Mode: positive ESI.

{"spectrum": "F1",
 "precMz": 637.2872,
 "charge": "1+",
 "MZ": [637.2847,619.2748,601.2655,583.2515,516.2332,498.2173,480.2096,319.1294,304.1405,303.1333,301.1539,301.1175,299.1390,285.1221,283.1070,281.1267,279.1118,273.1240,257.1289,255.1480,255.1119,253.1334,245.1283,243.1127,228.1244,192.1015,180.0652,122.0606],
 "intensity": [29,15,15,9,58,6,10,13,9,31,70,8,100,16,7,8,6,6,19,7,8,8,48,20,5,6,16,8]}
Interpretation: Level 4: C32H36F3N8O3+. Observed at 3.7 min.
Fragment ions: m/z 228.1244 C12H14N5+; m/z 255.1480 C9H16FN8+; m/z 304.1405 C14H18N5O3+; m/z 319.1294 C22H17F2+; m/z 601.2655 C32H32F3N8O+; m/z 637.2847 C32H36F3N8O3+ precursor

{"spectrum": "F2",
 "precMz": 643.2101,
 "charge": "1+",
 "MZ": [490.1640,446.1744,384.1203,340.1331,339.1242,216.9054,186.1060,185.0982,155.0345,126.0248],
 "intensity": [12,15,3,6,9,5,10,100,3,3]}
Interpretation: No annotation. Observed at 3.6 min.

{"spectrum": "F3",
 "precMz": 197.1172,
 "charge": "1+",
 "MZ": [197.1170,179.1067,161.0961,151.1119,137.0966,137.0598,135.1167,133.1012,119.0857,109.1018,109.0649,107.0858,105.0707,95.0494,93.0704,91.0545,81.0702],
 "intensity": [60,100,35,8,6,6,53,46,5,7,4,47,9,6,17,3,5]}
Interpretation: C11H16O3, seen as [M+H]+. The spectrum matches Loliolide, CC1(C)CC(O)CC2(C)OC(=O)C=C12 (MSI level 2). Observed at 3.7 min.
Fragment ions: m/z 81.0702 C6H9+; m/z 91.0545 C7H7+; m/z 93.0704 C7H9+; m/z 95.0494 C6H7O+; m/z 105.0707 C8H9+; m/z 107.0858 C8H11+; m/z 109.0649 C7H9O+; m/z 109.1018 C8H13+; m/z 119.0857 C9H11+; m/z 133.1012 C10H13+; m/z 135.1167 C10H15+; m/z 137.0598 C8H9O2+; m/z 137.0966 C9H13O+; m/z 151.1119 C10H15O+; m/z 161.0961 C11H13O+; m/z 179.1067 C11H15O2+; m/z 197.1170 C11H17O3+ precursor

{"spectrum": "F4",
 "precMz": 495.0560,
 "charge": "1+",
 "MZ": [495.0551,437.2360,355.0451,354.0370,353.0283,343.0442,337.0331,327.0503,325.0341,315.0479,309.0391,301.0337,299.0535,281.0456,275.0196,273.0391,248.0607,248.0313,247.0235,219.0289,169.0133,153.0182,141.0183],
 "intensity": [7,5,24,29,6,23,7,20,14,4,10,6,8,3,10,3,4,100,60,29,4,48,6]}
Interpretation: Ion formula C24H15O12+; adduct and structure open. Class: Tannins. Observed at 3.6 min.
Fragment ions: m/z 141.0183 C6H5O4+; m/z 153.0182 C7H5O4+; m/z 219.0289 C11H7O5+; m/z 247.0235 C12H7O6+; m/z 248.0313 C12H8O6+•; m/z 275.0196 C13H7O7+; m/z 327.0503 C17H11O7+; m/z 355.0451 C18H11O8+; m/z 495.0551 C24H15O12+ precursor

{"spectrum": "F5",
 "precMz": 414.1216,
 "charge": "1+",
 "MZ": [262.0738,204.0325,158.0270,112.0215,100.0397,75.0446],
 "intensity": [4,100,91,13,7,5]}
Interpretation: Unassigned. Observed at 3.7 min.

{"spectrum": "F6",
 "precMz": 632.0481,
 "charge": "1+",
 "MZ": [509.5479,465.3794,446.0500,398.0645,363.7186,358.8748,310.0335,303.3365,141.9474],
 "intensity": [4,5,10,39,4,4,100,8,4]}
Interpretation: Not annotated. Observed at 3.6 min.

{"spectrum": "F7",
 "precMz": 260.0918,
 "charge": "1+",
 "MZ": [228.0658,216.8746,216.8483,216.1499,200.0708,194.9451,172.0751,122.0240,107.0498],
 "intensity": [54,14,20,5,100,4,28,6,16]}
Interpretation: Ion formula C14H14NO4+; adduct and structure open. Observed at 3.8 min.
Fragment ions: m/z 107.0498 C7H7O+; m/z 122.0240 C6H4NO2+; m/z 200.0708 C12H10NO2+; m/z 228.0658 C13H10NO3+

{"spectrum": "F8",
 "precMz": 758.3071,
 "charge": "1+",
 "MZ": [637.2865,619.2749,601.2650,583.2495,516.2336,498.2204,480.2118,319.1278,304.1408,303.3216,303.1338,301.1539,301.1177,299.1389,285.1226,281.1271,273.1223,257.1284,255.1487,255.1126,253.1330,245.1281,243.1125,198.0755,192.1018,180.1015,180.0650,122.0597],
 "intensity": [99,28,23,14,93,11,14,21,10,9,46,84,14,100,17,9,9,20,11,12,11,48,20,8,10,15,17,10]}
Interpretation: No annotation. Observed at 3.7 min.

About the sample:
Source given for the study: environmental samples
Mass spectrometer: Q Exactive HF
Preparation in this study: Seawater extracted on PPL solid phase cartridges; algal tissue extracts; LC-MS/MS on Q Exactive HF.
Sample: setting: kelp forest site 1; material: algal tissue extract
Title: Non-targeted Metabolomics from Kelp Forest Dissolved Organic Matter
